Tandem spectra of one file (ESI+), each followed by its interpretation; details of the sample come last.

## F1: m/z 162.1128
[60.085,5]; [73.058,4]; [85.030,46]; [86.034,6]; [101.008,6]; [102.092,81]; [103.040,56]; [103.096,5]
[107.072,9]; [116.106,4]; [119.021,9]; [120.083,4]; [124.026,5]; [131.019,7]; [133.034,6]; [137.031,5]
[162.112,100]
Ion formula C7H16NO3+; adduct and structure open. Class: Organonitrogen compounds. Confidence 1.00. tR 16 s.

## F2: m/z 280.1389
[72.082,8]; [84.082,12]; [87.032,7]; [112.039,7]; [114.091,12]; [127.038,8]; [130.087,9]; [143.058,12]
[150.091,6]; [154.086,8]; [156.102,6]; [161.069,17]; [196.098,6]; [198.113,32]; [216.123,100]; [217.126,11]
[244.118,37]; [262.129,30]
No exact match. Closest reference: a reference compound, CC(C)(C)C(N)C(=O)OCC(=O)C(O)C(O)C(O)CO ([M+H]+ 294.1547), shifted by -14.0157 (-CH2). That gives C11H21NO7 ([M+H]+). The scaffold is a hypothesis. tR 19 s.

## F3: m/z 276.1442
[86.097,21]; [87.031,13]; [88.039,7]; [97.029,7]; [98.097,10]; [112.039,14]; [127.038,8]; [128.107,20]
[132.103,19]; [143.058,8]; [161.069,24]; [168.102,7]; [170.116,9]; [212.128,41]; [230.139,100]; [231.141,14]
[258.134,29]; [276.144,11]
Ion formula C12H22NO6+; adduct and structure open. Class: Carboxylic acids and derivatives. Confidence 1.00. tR 22 s.

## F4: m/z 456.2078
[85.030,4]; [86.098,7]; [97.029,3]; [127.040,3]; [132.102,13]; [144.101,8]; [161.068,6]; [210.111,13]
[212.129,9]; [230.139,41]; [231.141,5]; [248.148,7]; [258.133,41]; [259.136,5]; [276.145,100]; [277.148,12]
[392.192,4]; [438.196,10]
C18H34NO12+; most likely C18H33NO12 as [M+H]+. No structure assigned. Confidence 0.98. tR 23 s.
Possible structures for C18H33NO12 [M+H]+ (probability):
CC(C)CC(NCC1(O)OCC(O)C(OC2OC(CO)C(O)C(O)C2O)C1O)C(=O)O: 23%
CC(C)CC(NCC1(O)OC(CO)C(OC2OC(CO)C(O)C(O)C2O)C1O)C(=O)O: 13%
not listed: 64%

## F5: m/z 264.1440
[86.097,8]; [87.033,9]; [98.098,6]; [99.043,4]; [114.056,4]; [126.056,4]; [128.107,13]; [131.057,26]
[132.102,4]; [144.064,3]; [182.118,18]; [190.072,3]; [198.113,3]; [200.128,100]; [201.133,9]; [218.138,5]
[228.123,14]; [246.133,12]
C11H22NO6+; most likely C11H21NO6 as [M+H]+. No structure assigned. Class: Carboxylic acids and derivatives. Confidence 0.98. tR 25 s.
Possible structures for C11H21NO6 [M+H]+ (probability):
CC(C)CC(NCC(=O)C(O)C(O)CO)C(=O)O: 19%
CC(C)CC(NCC1(O)OCC(O)C1O)C(=O)O (in silico): 16%
not listed: 65%

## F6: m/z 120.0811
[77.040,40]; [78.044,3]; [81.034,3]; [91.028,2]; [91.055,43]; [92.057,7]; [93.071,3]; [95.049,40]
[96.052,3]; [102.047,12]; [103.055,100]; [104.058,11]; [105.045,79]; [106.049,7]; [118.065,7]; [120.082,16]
Ion formula C8H10N+; adduct and structure open. Confidence 1.00. tR 30 s.

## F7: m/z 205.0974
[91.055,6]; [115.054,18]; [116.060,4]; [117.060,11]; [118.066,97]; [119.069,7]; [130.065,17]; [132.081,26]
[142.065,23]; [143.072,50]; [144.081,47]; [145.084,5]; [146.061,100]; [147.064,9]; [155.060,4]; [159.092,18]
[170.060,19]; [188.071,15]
Neutral formula C11H12N2O2 ([M+H]+); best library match Tryptophan, SMILES NC(Cc1c[nH]c2ccccc12)C(=O)O. tR 53 s.

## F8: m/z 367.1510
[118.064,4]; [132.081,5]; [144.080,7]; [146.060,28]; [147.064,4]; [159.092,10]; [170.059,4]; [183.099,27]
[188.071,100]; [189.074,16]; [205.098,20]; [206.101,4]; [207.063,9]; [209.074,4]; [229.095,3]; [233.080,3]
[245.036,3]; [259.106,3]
C17H23N2O7+; most likely C17H22N2O7 as [M+H]+. No structure assigned. Confidence 0.95. tR 57 s.

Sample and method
Organism: Homo sapiens
Acquired on: maXis
Preparation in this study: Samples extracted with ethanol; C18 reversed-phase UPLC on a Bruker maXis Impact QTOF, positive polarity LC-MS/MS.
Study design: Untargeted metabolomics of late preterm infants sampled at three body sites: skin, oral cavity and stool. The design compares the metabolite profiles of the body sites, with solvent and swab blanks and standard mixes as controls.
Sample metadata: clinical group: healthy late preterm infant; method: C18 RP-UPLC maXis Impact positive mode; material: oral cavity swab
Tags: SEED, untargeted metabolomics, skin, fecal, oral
